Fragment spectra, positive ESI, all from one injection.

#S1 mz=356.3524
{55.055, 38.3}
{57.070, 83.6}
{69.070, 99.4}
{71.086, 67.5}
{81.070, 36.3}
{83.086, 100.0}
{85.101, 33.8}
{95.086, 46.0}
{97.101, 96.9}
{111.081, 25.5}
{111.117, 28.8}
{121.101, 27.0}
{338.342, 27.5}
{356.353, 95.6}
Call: Likely formula C22H45NO2 ([M+H]+, ion C22H46NO2+). Likely class: Fatty Acyls. Confidence 0.92. It comes off at 9.1 min.
Annotated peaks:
- 55.055: C4H7+
- 57.070: C4H9+
- 69.070: C5H9+
- 71.086: C5H11+
- 81.070: C6H9+
- 83.086: C6H11+
- 85.101: C6H13+
- 95.086: C7H11+
- 97.101: C7H13+
- 111.081: C7H11O+
- 111.117: C8H15+
- 338.342: C22H44NO+ (H2O lost)
- 356.353: C22H46NO2+ precursor

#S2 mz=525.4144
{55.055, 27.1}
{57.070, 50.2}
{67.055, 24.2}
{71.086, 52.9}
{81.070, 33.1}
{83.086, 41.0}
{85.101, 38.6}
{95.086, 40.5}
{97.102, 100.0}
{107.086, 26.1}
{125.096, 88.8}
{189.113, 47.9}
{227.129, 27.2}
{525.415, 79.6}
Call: Ion formula probably C31H57O6+. This ion alone may not settle the call. Confidence 0.63. It comes off at 9.2 min.
Annotated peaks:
- 55.055: C4H7+
- 57.070: C4H9+
- 67.055: C5H7+
- 71.086: C5H11+
- 81.070: C6H9+
- 83.086: C6H11+
- 85.101: C6H13+
- 95.086: C7H11+
- 97.102: C7H13+
- 107.086: C8H11+
- 189.113: C9H17O4+
- 227.129: C12H19O4+
- 525.415: C31H57O6+ precursor

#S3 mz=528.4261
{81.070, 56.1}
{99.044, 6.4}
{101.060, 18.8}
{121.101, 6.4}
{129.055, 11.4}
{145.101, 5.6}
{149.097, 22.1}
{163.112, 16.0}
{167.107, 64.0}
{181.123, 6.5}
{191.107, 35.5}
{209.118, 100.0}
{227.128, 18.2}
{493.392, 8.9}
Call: The ion is C30H58NO6+. Confidence 0.98. It comes off at 9.2 min.
Annotated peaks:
- 81.070: C6H9+
- 99.044: C5H7O2+
- 101.060: C5H9O2+
- 129.055: C6H9O3+
- 145.101: C11H13+
- 149.097: C10H13O+
- 163.112: C11H15O+
- 167.107: C10H15O2+
- 181.123: C11H17O2+
- 191.107: C12H15O2+
- 209.118: C12H17O3+
- 227.128: C12H19O4+
- 493.392: C30H53O5+ (H2O + NH3 lost)

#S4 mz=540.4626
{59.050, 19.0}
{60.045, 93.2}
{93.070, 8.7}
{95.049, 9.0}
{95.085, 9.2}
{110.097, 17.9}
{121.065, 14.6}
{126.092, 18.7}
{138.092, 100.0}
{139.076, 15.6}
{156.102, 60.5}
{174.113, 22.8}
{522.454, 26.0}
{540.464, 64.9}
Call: Level 4: C32H61NO5 | [M+H]+. It comes off at 9.2 min.
Annotated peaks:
- 59.050: C3H7O+
- 60.045: C2H6NO+
- 93.070: C7H9+
- 95.049: C6H7O+
- 95.085: C7H11+
- 110.097: C7H12N+
- 121.065: C8H9O+
- 126.092: C7H12NO+
- 138.092: C8H12NO+
- 139.076: C8H11O2+
- 156.102: C8H14NO2+
- 174.113: C8H16NO3+
- 522.454: C32H60NO4+ (H2O lost)
- 540.464: C32H62NO5+ precursor

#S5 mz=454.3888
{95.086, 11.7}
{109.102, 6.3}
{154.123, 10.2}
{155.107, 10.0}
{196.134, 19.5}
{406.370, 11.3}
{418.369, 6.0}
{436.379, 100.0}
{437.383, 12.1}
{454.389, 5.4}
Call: The ion is C27H52NO4+. Confidence 1.00. It comes off at 9.3 min.
Annotated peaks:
- 95.086: C7H11+
- 109.102: C8H13+
- 154.123: C9H16NO+
- 155.107: C9H15O2+
- 196.134: C11H18NO2+
- 406.370: C26H48NO2+ (CH4O2 lost)
- 418.369: C27H48NO2+ (2 H2O lost)
- 436.379: C27H50NO3+ (H2O lost)
- 454.389: C27H52NO4+ precursor

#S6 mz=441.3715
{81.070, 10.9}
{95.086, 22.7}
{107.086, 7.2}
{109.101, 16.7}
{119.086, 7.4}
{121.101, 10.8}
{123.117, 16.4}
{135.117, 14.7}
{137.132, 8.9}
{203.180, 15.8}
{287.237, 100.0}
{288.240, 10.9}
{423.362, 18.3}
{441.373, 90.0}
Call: Likely formula C30H48O2 ([M+H]+, ion C30H49O2+). Likely class: Prenol lipids. Confidence 0.93. It comes off at 9.3 min.
Annotated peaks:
- 81.070: C6H9+
- 95.086: C7H11+
- 107.086: C8H11+
- 109.101: C8H13+
- 119.086: C9H11+
- 123.117: C9H15+
- 135.117: C10H15+
- 137.132: C10H17+
- 203.180: C15H23+
- 287.237: C20H31O+
- 423.362: C30H47O+ (H2O lost)
- 441.373: C30H49O2+ precursor

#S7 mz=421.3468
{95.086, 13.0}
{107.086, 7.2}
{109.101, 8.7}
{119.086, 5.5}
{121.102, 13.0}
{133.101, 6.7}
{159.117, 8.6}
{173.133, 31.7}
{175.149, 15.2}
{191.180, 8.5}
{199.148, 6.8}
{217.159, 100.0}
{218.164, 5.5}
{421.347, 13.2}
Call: The ion is C30H45O+. Confidence 0.98. It comes off at 9.4 min.
Annotated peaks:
- 95.086: C7H11+
- 107.086: C8H11+
- 109.101: C8H13+
- 119.086: C9H11+
- 159.117: C12H15+
- 173.133: C13H17+
- 175.149: C13H19+
- 191.180: C14H23+
- 199.148: C15H19+
- 217.159: C15H21O+
- 421.347: C30H45O+ precursor

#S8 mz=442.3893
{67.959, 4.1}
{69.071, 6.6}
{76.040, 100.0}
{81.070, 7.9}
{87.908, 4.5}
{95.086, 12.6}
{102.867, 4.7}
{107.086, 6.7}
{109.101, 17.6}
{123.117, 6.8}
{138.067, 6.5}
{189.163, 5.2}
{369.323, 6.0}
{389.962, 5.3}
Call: Ion formula probably C26H52NO4+. Confidence 0.87. It comes off at 9.4 min.
Structure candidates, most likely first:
- 2-[(2S,6S)-2,6-dihydroxyhenicosyl]-2,3-dihydropyran-6-one, CCCCCCCCCCCCCCCC(O)CCCC(O)CC1CC=CC(=O)O1 as [M+NH4]+, p=0.05
- CCCCCCCCCCCCCCCCCCCCCCC(O)C(=O)NCC(=O)O as [M+H]+ (in silico), p=0.04
- 2-[(4R,6S)-4,6-dihydroxyhenicosyl]-2,3-dihydropyran-6-one, CCCCCCCCCCCCCCCC(O)CC(O)CCCC1CC=CC(=O)O1 as [M+NH4]+, p=0.04
- other, p=0.87
Annotated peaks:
- 69.071: C5H9+
- 76.040: C2H6NO2+
- 81.070: C6H9+
- 95.086: C7H11+
- 107.086: C8H11+
- 109.101: C8H13+
- 123.117: C9H15+
- 189.163: C14H21+

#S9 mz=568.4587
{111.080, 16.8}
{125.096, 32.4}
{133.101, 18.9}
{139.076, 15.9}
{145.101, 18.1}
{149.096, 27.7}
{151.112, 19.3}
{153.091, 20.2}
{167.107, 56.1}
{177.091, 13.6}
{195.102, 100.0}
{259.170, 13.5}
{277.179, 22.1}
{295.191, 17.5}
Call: Likely formula C33H58O6 ([M+NH4]+, ion C33H62NO6+). Confidence 0.97. It comes off at 9.4 min.
Annotated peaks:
- 111.080: C7H11O+
- 139.076: C8H11O2+
- 145.101: C11H13+
- 149.096: C10H13O+
- 151.112: C10H15O+
- 153.091: C9H13O2+
- 167.107: C10H15O2+
- 177.091: C11H13O2+
- 195.102: C11H15O3+
- 259.170: C17H23O2+
- 277.179: C17H25O3+
- 295.191: C17H27O4+

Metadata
Mass spectrometer: Q Exactive
Run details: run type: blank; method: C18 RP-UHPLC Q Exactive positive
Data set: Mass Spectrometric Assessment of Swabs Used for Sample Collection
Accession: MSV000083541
